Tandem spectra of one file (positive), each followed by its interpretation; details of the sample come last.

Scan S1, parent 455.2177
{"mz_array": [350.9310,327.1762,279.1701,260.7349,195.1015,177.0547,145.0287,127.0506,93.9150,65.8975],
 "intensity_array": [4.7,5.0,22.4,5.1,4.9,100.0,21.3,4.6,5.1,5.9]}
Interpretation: Likely formula C25H30N2O6 ([M+H]+, ion C25H31N2O6+). Likely class: Cinnamic acids and derivatives. Elutes at 237 s.
Chance of each structure for C25H30N2O6 [M+H]+: 0.21 COc1cc(C=CC(=O)NCCCCCNC(=O)C=Cc2ccc(O)c(OC)c2)ccc1O (in silico) | 0.79 none of these
Peaks: 127.0506: C5H7N2O2+ | 145.0287: C9H5O2+ | 177.0547: C10H9O3+ | 195.1015: C11H15O3+ | 279.1701: C15H23N2O3+

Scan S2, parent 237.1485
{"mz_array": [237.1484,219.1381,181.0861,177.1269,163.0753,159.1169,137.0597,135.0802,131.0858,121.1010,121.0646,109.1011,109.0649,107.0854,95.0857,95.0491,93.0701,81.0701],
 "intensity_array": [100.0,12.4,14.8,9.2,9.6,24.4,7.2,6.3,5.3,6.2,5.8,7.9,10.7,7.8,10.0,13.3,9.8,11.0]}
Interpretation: Likely formula C14H20O3 ([M+H]+, ion C14H21O3+). Elutes at 233 s.
Peaks: 81.0701: C6H9+ | 93.0701: C7H9+ | 95.0491: C6H7O+ | 95.0857: C7H11+ | 107.0854: C8H11+ | 109.0649: C7H9O+ | 109.1011: C8H13+ | 121.0646: C8H9O+ | 121.1010: C9H13+ | 131.0858: C10H11+ | 135.0802: C9H11O+ | 137.0597: C8H9O2+ | 159.1169: C12H15+ | 163.0753: C10H11O2+ | 177.1269: C12H17O+ | 181.0861: C10H13O3+ | 219.1381: C14H19O2+ | 237.1484: C14H21O3+ precursor

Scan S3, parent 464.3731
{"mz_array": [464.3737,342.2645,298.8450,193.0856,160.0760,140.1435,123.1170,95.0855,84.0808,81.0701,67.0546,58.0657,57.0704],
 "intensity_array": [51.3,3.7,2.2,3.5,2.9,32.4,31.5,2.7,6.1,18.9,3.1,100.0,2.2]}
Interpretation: Composition C28H50NO4+; not identified further. Elutes at 228 s.
Peaks: 58.0657: C3H8N+ | 81.0701: C6H9+ | 84.0808: C5H10N+ | 123.1170: C9H15+ | 140.1435: C9H18N+ | 464.3737: C28H50NO4+ precursor

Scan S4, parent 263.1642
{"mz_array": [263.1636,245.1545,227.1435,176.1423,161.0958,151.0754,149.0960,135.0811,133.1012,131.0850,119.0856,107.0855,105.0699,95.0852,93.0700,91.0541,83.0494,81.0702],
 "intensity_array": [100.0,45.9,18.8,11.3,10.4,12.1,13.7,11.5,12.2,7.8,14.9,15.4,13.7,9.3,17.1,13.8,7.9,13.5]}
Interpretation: Composition C16H23O3+; not identified further. Elutes at 200 s.
Chance of each structure for C16H24O4 [M+H-H2O]+: 0.30 CC1CCCC=CC2CC(O)CC2C(O)C=CC(=O)O1 | 0.70 none of these
Peaks: 81.0702: C6H9+ | 83.0494: C5H7O+ | 91.0541: C7H7+ | 93.0700: C7H9+ | 95.0852: C7H11+ | 105.0699: C8H9+ | 107.0855: C8H11+ | 119.0856: C9H11+ | 131.0850: C10H11+ | 133.1012: C10H13+ | 135.0811: C9H11O+ | 149.0960: C10H13O+ | 151.0754: C9H11O2+ | 161.0958: C11H13O+ | 227.1435: C16H19O+ | 245.1545: C16H21O2+ | 263.1636: C16H23O3+ precursor

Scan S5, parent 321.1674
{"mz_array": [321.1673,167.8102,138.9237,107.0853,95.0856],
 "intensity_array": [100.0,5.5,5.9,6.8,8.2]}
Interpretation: Composition C16H26NaO5+; not identified further. This ion alone may not settle the call. Elutes at 305 s.
Peaks: 95.0856: C7H11+ | 107.0853: C8H11+ | 321.1673: C16H26NaO5+ precursor

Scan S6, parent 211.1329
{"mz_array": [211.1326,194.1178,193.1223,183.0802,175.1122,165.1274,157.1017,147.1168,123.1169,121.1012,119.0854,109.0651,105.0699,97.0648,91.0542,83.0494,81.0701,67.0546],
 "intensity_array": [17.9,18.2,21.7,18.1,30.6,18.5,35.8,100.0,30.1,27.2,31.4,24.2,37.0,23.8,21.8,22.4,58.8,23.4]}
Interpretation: Composition C12H19O3+; not identified further. Elutes at 200 s.
Peaks: 67.0546: C5H7+ | 81.0701: C6H9+ | 83.0494: C5H7O+ | 91.0542: C7H7+ | 97.0648: C6H9O+ | 105.0699: C8H9+ | 109.0651: C7H9O+ | 119.0854: C9H11+ | 121.1012: C9H13+ | 123.1169: C9H15+ | 147.1168: C11H15+ | 157.1017: C12H13+ | 165.1274: C11H17O+ | 175.1122: C12H15O+ | 193.1223: C12H17O2+ | 211.1326: C12H19O3+ precursor

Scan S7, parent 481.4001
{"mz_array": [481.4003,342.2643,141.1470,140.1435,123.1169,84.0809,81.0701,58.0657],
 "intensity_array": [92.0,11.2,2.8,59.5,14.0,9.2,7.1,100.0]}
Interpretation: Bis(2,2,6,6-tetramethyl-4-piperidyl)sebacate, C28H52N2O4, [M+H]+, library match (level 2). SMILES CC1(C)CC(OC(=O)CCCCCCCCC(=O)OC2CC(C)(C)NC(C)(C)C2)CC(C)(C)N1. (Lipids and lipid-like molecules > Fatty Acyls). Elutes at 229 s.
Peaks: 58.0657: C3H8N+ | 81.0701: C6H9+ | 84.0809: C5H10N+ tetrahydropyridinium (piperidine type) | 123.1169: C9H15+ | 140.1435: C9H18N+ (*C1CC(C)(C)NC(C)(C)C1) | 342.2643: C19H36NO4+ (*OC(=O)CCCCCCCCC(=O)OC1CC(C)(C)NC(C)(C)C1) | 481.4003: C28H53N2O4+ precursor

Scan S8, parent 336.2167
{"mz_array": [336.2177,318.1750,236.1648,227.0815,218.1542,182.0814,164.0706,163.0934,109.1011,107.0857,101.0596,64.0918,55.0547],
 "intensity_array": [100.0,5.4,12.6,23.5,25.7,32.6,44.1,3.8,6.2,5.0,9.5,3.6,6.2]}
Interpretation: Composition C19H30NO4+; not identified further. Elutes at 198 s.
Peaks: 55.0547: C4H7+ | 101.0596: C5H9O2+ | 107.0857: C8H11+ | 109.1011: C8H13+ | 164.0706: C9H10NO2+ | 182.0814: C9H12NO3+ | 218.1542: C14H20NO+ | 236.1648: C14H22NO2+ | 336.2177: C19H30NO4+ precursor

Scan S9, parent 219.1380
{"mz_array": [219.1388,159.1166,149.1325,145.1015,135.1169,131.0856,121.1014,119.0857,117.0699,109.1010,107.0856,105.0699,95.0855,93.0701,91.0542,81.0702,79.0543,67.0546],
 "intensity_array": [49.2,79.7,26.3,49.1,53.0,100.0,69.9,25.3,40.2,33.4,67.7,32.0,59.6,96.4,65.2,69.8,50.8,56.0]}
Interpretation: Composition C14H19O2+; not identified further. Elutes at 366 s.
Peaks: 67.0546: C5H7+ | 79.0543: C6H7+ | 81.0702: C6H9+ | 91.0542: C7H7+ | 93.0701: C7H9+ | 95.0855: C7H11+ | 105.0699: C8H9+ | 107.0856: C8H11+ | 109.1010: C8H13+ | 117.0699: C9H9+ | 119.0857: C9H11+ | 121.1014: C9H13+ | 131.0856: C10H11+ | 135.1169: C10H15+ | 145.1015: C11H13+ | 149.1325: C11H17+ | 159.1166: C12H15+ | 219.1388: C14H19O2+ precursor

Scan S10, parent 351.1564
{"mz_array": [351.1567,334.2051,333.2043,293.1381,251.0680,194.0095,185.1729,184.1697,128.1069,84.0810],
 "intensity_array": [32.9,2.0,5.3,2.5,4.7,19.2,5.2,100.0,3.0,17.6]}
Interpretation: Likely formula C18H26N2OS2 ([M+H]+, ion C18H27N2OS2+). Likely class: Benzothiazoles. Elutes at 232 s.
Chance of each structure for C18H26N2OS2 [M+H]+: 0.21 CC1(C)CC(O)CC(C)(C)N1CCSc1nc2ccccc2s1 (in silico) | 0.79 none of these
Peaks: 84.0810: C5H10N+ | 184.1697: C11H22NO+ | 194.0095: C9H8NS2+ | 251.0680: C12H15N2S2+ | 351.1567: C18H27N2OS2+ precursor

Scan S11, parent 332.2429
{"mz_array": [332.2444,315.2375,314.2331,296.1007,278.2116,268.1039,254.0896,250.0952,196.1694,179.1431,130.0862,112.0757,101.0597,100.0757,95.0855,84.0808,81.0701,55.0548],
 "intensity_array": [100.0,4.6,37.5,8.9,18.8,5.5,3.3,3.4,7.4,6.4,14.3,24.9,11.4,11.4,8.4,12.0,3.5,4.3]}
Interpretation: Likely formula C17H33NO5 ([M+H]+, ion C17H34NO5+). Elutes at 201 s.
Peaks: 55.0548: C4H7+ | 81.0701: C6H9+ | 84.0808: C5H10N+ | 95.0855: C7H11+ | 100.0757: C5H10NO+ | 101.0597: C5H9O2+ | 112.0757: C6H10NO+ | 130.0862: C6H12NO2+ | 179.1431: C12H19O+ | 196.1694: C12H22NO+ | 278.2116: C17H28NO2+ | 314.2331: C17H32NO4+ | 332.2444: C17H34NO5+ precursor

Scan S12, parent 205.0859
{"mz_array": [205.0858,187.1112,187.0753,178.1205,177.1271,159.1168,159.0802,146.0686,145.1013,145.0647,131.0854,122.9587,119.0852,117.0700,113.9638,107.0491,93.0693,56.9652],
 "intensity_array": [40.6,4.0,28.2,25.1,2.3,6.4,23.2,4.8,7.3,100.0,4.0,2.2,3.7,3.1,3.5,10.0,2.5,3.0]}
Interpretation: Composition C12H13O3+; not identified further. Elutes at 195 s.
Chance of each structure for C12H12O3 [M+H]+: 0.04 3-(3-oxo-1,2-dihydroinden-5-yl)propanoic acid, O=C(O)CCc1ccc2c(c1)C(=O)CC2 | 0.04 2-(6-methyl-3-oxo-1,2-dihydroinden-1-yl)acetic acid, Cc1ccc2c(c1)C(CC(=O)O)CC2=O | 0.03 2-(5-methyl-3-oxo-1,2-dihydroinden-1-yl)acetic acid, Cc1ccc2c(c1)C(=O)CC2CC(=O)O | 0.89 none of these
Peaks: 107.0491: C7H7O+ | 131.0854: C10H11+ | 145.0647: C10H9O+ | 159.0802: C11H11O+ | 187.0753: C12H11O2+ | 205.0858: C12H13O3+ precursor

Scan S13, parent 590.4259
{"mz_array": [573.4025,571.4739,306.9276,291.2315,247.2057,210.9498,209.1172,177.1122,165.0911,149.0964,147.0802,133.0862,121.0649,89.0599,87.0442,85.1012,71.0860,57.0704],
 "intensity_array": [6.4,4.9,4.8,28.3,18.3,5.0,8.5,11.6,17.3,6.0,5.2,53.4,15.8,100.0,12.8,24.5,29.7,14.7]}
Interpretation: Likely formula C31H56O9 ([M+NH4]+, ion C31H60NO9+). Likely class: Phenol ethers. Elutes at 409 s.
Chance of each structure for C31H56O9 [M+NH4]+: 0.42 CCCCCCCCCc1ccc(OCCOCCOCCOCCOCCOCCOCCOCCO)cc1 | 0.07 CCCCCCC(C)(C)c1ccc(OCCOCCOCCOCCOCCOCCOCCOCCO)cc1 | 0.03 CCC(C)CCC(CC)c1ccc(OCCOCCOCCOCCOCCOCCOCCOCCO)cc1 | 0.48 none of these
Peaks: 57.0704: C4H9+ | 71.0860: C5H11+ | 85.1012: C6H13+ | 87.0442: C4H7O2+ | 121.0649: C8H9O+ | 147.0802: C10H11O+ | 149.0964: C10H13O+ | 165.0911: C10H13O2+ | 209.1172: C12H17O3+ | 247.2057: C17H27O+ | 291.2315: C19H31O2+

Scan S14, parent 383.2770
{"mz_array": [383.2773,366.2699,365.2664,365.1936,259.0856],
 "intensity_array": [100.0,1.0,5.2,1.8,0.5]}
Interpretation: Likely formula C20H40O5 ([M+Na]+, ion C20H40NaO5+). Elutes at 219 s.
Peaks: 365.2664: C20H38NaO4+ | 383.2773: C20H40NaO5+ precursor

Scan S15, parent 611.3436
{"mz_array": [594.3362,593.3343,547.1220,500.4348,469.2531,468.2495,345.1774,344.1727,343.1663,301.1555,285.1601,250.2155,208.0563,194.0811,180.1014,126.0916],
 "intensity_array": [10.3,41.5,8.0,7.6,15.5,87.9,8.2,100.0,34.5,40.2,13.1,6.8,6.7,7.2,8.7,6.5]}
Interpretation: Likely formula C33H46N4O7 ([M+H]+, ion C33H47N4O7+). Likely class: Tetrapyrroles and derivatives. Elutes at 222 s.
Peaks: 126.0916: C7H12NO+ | 180.1014: C10H14NO2+ | 194.0811: C10H12NO3+ | 208.0563: C5H10N3O6+ | 285.1601: C17H21N2O2+ | 301.1555: C17H21N2O3+ | 343.1663: C19H23N2O4+ | 344.1727: C19H24N2O4+• | 468.2495: C26H34N3O5+ | 593.3343: C33H45N4O6+

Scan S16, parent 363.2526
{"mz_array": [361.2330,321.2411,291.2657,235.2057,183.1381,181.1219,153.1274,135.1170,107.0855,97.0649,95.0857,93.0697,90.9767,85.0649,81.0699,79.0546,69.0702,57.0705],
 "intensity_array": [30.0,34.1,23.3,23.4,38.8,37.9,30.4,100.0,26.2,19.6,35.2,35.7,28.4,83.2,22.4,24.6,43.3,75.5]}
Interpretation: Composition C22H35O4+; not identified further. Elutes at 419 s.
Peaks: 57.0705: C4H9+ | 69.0702: C5H9+ | 79.0546: C6H7+ | 81.0699: C6H9+ | 85.0649: C5H9O+ | 93.0697: C7H9+ | 95.0857: C7H11+ | 97.0649: C6H9O+ | 107.0855: C8H11+ | 135.1170: C10H15+ | 153.1274: C10H17O+ | 181.1219: C11H17O2+ | 183.1381: C11H19O2+ | 235.2057: C16H27O+

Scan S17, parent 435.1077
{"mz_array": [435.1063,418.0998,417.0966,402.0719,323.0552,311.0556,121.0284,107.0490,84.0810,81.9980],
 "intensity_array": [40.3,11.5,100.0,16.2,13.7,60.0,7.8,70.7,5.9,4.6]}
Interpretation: Composition C24H19O8+; not identified further. Elutes at 213 s.
Peaks: 107.0490: C7H7O+ | 121.0284: C7H5O2+ | 311.0556: C17H11O6+ | 323.0552: C18H11O6+ | 417.0966: C24H17O7+ | 435.1063: C24H19O8+ precursor

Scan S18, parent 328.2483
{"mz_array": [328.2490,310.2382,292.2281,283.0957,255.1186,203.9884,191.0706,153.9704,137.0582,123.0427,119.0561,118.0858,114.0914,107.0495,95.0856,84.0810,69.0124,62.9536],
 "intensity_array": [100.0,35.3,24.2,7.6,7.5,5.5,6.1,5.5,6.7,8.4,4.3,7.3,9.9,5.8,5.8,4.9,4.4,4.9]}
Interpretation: Composition C18H34NO4+; not identified further. Elutes at 195 s.
Peaks: 84.0810: C5H10N+ | 95.0856: C7H11+ | 107.0495: C7H7O+ | 114.0914: C6H12NO+ | 118.0858: C5H12NO2+ | 292.2281: C18H30NO2+ | 310.2382: C18H32NO3+ | 328.2490: C18H34NO4+ precursor

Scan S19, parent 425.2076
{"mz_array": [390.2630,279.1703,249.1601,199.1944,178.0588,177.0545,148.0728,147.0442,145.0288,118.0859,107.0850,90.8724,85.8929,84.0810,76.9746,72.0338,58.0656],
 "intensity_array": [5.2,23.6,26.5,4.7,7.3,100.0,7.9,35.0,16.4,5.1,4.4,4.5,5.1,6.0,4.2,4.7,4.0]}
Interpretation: Likely formula C24H28N2O5 ([M+H]+, ion C24H29N2O5+). Likely class: Cinnamic acids and derivatives. Elutes at 234 s.
Chance of each structure for C24H28N2O5 [M+H]+: 0.22 COc1cc(C=CC(=O)NCCCCCNC(=O)C=Cc2ccc(O)cc2)ccc1O (in silico) | 0.78 none of these
Peaks: 84.0810: C5H10N+ | 107.0850: C8H11+ | 118.0859: C5H12NO2+ | 145.0288: C9H5O2+ | 147.0442: C9H7O2+ | 177.0545: C10H9O3+ | 249.1601: C14H21N2O2+ | 279.1703: C15H23N2O3+

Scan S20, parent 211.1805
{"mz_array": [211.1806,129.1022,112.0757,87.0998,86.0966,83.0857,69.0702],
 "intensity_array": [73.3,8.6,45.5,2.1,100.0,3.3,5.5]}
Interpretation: Composition C12H23N2O+; not identified further. Elutes at 265 s.
Peaks: 69.0702: C5H9+ | 86.0966: C5H12N+ | 112.0757: C6H10NO+ | 129.1022: C6H13N2O+ | 211.1806: C12H23N2O+ precursor

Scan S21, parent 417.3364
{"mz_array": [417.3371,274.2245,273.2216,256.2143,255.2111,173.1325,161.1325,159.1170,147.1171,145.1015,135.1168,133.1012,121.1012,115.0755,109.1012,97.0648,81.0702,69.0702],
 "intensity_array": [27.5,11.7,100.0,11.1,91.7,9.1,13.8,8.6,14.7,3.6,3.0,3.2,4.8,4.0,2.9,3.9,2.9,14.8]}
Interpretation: Putatively Tigogenin (C27H44O3, [M+H]+): C12CCC3(C)C(CC4OC5(CCC(C)CO5)C(C)C43)C1CCC1CC(O)CCC12C. Compound class: Lipids and lipid-like molecules / Prenol lipids. Elutes at 499 s.
Peaks: 69.0702: C5H9+ | 81.0702: C6H9+ | 97.0648: C6H9O+ | 109.1012: C8H13+ | 115.0755: C6H11O2+ | 121.1012: C9H13+ | 133.1012: C10H13+ | 135.1168: C10H15+ | 145.1015: C11H13+ | 147.1171: C11H15+ | 159.1170: C12H15+ | 161.1325: C12H17+ | 173.1325: C13H17+ | 255.2111: C19H27+ | 273.2216: C19H29O+ | 417.3371: C27H45O3+ precursor

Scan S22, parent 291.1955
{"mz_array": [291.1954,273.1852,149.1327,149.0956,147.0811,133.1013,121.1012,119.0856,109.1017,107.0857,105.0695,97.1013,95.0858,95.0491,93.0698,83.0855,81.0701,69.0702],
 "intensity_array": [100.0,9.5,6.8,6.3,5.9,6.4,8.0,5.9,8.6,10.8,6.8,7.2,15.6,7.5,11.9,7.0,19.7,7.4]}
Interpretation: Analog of FA 18:4; mass difference +13.9793, +O -H2. Likely C18H26O3, observed as [M+H]+. The link is tentative. Elutes at 345 s.
Peaks: 69.0702: C5H9+ | 81.0701: C6H9+ | 83.0855: C6H11+ | 93.0698: C7H9+ | 95.0491: C6H7O+ | 95.0858: C7H11+ | 97.1013: C7H13+ | 105.0695: C8H9+ | 107.0857: C8H11+ | 109.1017: C8H13+ | 119.0856: C9H11+ | 121.1012: C9H13+ | 133.1013: C10H13+ | 147.0811: C10H11O+ | 149.0956: C10H13O+ | 149.1327: C11H17+ | 273.1852: C18H25O2+ | 291.1954: C18H27O3+ precursor

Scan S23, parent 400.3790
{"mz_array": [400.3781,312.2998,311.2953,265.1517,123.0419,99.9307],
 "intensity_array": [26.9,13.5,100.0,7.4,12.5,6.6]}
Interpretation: Composition C24H50NO3+; not identified further. Elutes at 471 s.
Peaks: 311.2953: C20H39O2+ | 400.3781: C24H50NO3+ precursor

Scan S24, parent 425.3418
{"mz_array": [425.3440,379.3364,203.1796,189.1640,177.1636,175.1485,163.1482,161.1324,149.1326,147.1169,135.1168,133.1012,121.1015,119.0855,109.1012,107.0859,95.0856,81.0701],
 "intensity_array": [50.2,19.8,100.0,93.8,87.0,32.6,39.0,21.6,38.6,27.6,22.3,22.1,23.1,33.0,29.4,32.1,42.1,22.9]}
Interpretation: Composition C29H45O2+; not identified further. Likely class: Prenol lipids. Elutes at 429 s.
Peaks: 81.0701: C6H9+ | 95.0856: C7H11+ | 107.0859: C8H11+ | 109.1012: C8H13+ | 119.0855: C9H11+ | 121.1015: C9H13+ | 133.1012: C10H13+ | 135.1168: C10H15+ | 147.1169: C11H15+ | 149.1326: C11H17+ | 161.1324: C12H17+ | 163.1482: C12H19+ | 175.1485: C13H19+ | 177.1636: C13H21+ | 189.1640: C14H21+ | 203.1796: C15H23+ | 379.3364: C28H43+ | 425.3440: C29H45O2+ precursor

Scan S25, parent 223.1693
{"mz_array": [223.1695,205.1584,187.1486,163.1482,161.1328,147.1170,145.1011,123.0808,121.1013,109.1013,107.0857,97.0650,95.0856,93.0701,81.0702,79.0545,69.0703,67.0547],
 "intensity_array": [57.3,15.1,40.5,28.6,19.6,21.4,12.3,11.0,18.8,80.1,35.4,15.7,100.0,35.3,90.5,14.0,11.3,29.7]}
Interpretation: Composition C14H23O2+; not identified further. Elutes at 304 s.
Peaks: 67.0547: C5H7+ | 69.0703: C5H9+ | 79.0545: C6H7+ | 81.0702: C6H9+ | 93.0701: C7H9+ | 95.0856: C7H11+ | 97.0650: C6H9O+ | 107.0857: C8H11+ | 109.1013: C8H13+ | 121.1013: C9H13+ | 123.0808: C8H11O+ | 145.1011: C11H13+ | 147.1170: C11H15+ | 161.1328: C12H17+ | 163.1482: C12H19+ | 187.1486: C14H19+ | 205.1584: C14H21O+ | 223.1695: C14H23O2+ precursor

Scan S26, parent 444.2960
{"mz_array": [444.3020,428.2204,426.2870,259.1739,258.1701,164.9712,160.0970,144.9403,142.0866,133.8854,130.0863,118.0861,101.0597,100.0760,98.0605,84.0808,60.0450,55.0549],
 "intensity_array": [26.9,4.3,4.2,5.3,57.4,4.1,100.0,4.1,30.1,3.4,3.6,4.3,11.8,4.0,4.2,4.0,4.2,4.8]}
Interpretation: Best ion formula, uncertain: C23H42NO7+. Elutes at 228 s.
Peaks: 55.0549: C4H7+ | 60.0450: C2H6NO+ | 84.0808: C5H10N+ | 98.0605: C5H8NO+ | 100.0760: C5H10NO+ | 101.0597: C5H9O2+ | 118.0861: C5H12NO2+ | 142.0866: C7H12NO2+ | 160.0970: C7H14NO3+ | 258.1701: C13H24NO4+

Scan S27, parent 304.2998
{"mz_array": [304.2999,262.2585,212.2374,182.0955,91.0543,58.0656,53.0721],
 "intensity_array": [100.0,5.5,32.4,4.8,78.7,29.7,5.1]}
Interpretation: Composition C21H38N+; not identified further. Likely class: Benzene and substituted derivatives. Elutes at 377 s.
Peaks: 58.0656: C3H8N+ | 91.0543: C7H7+ | 212.2374: C14H30N+ | 304.2999: C21H38N+ precursor

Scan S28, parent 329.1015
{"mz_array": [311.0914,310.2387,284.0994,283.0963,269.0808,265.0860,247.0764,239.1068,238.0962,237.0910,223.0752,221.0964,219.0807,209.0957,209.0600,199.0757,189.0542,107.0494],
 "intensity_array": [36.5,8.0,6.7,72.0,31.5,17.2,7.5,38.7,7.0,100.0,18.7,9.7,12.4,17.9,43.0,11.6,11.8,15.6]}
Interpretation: Likely formula C18H16O6 ([M+H]+, ion C18H17O6+). Elutes at 198 s.
Peaks: 107.0494: C7H7O+ | 189.0542: C11H9O3+ | 199.0757: C13H11O2+ | 209.0600: C14H9O2+ | 209.0957: C15H13O+ | 219.0807: C16H11O+ | 221.0964: C16H13O+ | 223.0752: C15H11O2+ | 237.0910: C16H13O2+ | 239.1068: C16H15O2+ | 247.0764: C17H11O2+ | 265.0860: C17H13O3+ | 269.0808: C16H13O4+ | 283.0963: C17H15O4+ | 311.0914: C18H15O5+

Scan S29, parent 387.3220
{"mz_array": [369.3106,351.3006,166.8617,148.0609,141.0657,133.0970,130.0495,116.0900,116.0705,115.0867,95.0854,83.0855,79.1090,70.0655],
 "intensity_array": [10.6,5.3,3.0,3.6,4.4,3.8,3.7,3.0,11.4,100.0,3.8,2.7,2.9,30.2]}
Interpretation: Level 3: C21H42N2O4 | [M+H]+ | 3-hydroxyhexadecanoyl ornithine or isomer | CCCCCCCCCCCCCC(O)CC(=O)NC(CCCN)C(=O)O Ambiguous: (3-hydroxypentadecanoyl)lysine fits too. Elutes at 329 s.
Peaks: 70.0655: C4H8N+ | 83.0855: C6H11+ | 115.0867: C5H11N2O+ | 116.0705: C5H10NO2+ | 133.0970: C5H13N2O2+ | 351.3006: C21H39N2O2+ | 369.3106: C21H41N2O3+

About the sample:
Acquired on: Q Exactive
Method: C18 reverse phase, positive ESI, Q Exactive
Run type: pooled QC
Project: SD Zoo - Rhino fecal samples 2019
